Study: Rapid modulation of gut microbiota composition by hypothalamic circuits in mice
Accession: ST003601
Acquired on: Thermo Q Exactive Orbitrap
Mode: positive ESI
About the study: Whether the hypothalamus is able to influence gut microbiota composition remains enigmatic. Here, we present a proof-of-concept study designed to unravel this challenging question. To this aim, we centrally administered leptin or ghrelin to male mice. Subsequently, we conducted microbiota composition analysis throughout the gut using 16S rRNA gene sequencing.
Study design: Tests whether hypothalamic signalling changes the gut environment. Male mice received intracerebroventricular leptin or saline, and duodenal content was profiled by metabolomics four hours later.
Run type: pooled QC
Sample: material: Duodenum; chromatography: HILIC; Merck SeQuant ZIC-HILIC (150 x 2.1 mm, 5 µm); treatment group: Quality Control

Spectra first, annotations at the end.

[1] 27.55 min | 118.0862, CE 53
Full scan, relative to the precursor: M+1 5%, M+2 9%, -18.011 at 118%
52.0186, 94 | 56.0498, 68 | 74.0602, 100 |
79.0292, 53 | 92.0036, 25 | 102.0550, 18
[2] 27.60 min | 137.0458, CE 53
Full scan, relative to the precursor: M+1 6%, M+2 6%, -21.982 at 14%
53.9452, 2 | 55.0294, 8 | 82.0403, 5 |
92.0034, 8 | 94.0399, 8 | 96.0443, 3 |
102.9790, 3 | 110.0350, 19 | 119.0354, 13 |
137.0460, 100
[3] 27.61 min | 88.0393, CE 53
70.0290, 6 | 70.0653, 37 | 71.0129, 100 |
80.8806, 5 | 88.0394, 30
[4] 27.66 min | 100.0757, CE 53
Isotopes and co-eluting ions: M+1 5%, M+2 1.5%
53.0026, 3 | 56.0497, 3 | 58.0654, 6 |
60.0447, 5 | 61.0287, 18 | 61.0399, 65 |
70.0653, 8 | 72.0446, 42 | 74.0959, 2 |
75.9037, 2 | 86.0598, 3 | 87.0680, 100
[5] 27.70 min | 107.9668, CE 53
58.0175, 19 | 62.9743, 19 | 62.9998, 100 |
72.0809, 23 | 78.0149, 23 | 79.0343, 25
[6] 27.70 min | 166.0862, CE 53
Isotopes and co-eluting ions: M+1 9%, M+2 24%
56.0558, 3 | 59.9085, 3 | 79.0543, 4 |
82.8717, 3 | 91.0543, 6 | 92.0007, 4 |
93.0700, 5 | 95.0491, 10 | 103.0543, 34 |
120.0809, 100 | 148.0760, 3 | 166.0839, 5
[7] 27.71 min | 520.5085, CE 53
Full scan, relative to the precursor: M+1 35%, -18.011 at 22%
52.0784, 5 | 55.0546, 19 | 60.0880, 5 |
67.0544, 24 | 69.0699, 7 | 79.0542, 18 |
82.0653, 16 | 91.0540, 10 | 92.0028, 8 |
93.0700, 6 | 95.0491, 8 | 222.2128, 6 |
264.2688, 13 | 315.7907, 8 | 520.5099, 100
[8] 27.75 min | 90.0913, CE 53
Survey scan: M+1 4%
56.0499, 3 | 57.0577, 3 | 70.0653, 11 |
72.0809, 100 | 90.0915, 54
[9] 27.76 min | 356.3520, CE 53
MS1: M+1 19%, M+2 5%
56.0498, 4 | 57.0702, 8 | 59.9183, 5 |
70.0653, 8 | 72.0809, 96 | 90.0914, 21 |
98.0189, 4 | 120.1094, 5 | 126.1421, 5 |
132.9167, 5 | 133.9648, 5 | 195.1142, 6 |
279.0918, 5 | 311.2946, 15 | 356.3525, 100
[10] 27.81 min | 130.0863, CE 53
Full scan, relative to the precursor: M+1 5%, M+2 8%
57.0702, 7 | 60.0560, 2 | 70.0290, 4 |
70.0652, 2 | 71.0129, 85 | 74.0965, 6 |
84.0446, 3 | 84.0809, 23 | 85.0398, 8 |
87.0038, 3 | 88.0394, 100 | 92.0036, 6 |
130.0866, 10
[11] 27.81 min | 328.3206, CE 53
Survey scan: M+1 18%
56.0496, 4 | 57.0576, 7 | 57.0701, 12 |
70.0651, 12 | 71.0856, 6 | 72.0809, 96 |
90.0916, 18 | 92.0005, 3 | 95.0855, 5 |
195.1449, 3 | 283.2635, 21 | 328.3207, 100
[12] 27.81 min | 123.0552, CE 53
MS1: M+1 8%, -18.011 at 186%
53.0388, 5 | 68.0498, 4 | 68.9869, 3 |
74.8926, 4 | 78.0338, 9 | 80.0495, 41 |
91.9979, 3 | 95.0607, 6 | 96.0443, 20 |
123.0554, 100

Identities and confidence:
1 (118.0862): Ion formula C5H12NO2+; adduct and structure open.
2 (137.0458): Neutral losses: H2O (water) to 119.0354, CHN (hydrogen cyanide) to 110.0350. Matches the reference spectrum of Hypoxanthine. Formula C5H4N4O, ion [M+H]+, structure O=c1[nH]cnc2[nH]cnc12.
3 (88.0393): Main product ions: 71.0129 C3H3O2+, 70.0290 C3H4NO+. Ion formula C3H6NO2+; adduct and structure open.
4 (100.0757): Ion formula C5H10NO+; adduct and structure open.
5 (107.9668): No confident match or formula.
6 (166.0862): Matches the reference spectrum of Phenylalanine. Formula C9H11NO2, ion [M+H]+, structure C(=O)(O)C(N)Cc1ccccc1.
7 (520.5085): Peaks explained: 79.0542 C6H7+, 67.0544 C5H7+, 55.0546 C4H7+. [M+H-H2O]+ of Cer 18:1;O2/16:0, C34H67NO3 (rule-based lipid annotation).
8 (90.0913): Ion formula C4H12NO+; adduct and structure open. Possibly formed in the source.
9 (356.3520): Fragments: 311.2946 C20H39O2+, 90.0914 C4H12NO+, 72.0809 C4H10N+. Likely formula C22H45NO2 ([M+H]+, ion C22H46NO2+).
Ranked candidates for C22H45NO2 [M+H]+: 2-(dimethylamino)ethyl octadecanoate, CCCCCCCCCCCCCCCCCC(=O)OCCN(C)C, p=0.28; 1-(dimethylamino)ethyl octadecanoate, CCCCCCCCCCCCCCCCCC(=O)OC(C)N(C)C, p=0.04; none of these, p=0.68
10 (130.0863): Fragment formulas: 88.0394 C3H6NO2+, 84.0809 C5H10N+, 74.0965 C4H12N+, 71.0129 C3H3O2+, 57.0702 C4H9+. Likely formula C6H11NO2 ([M+H]+, ion C6H12NO2+).
Ranked candidates for C6H11NO2 [M+H]+: CC(C)NC(=O)C=CO (in silico), p=0.09; 3-propoxyprop-2-enamide, CCCOC=CC(N)=O, p=0.03; 3-hydroxy-N-propylprop-2-enamide, CCCNC(=O)C=CO, p=0.03; none of these, p=0.85
11 (328.3206): Assigned ions: 283.2635 C18H35O2+, 90.0916 C4H12NO+, 72.0809 C4H10N+, 71.0856 C5H11+, 70.0651 C4H8N+, 57.0701 C4H9+. Likely formula C20H41NO2 ([M+H]+, ion C20H42NO2+). Likely class: Fatty Acyls.
Ranked candidates for C20H41NO2 [M+H]+: 2-(dimethylamino)ethyl hexadecanoate, CCCCCCCCCCCCCCCC(=O)OCCN(C)C, p=0.16; 1-(dimethylamino)ethyl hexadecanoate, CCCCCCCCCCCCCCCC(=O)OC(C)N(C)C, p=0.09; none of these, p=0.75
12 (123.0552): Peaks explained: 96.0443 C5H6NO+, 80.0495 C5H6N+, 78.0338 C5H4N+, 68.0498 C4H6N+, 53.0388 C4H5+. Nicotinamide, C6H6N2O, [M+H]+, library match (level 2). SMILES NC(=O)c1cccnc1
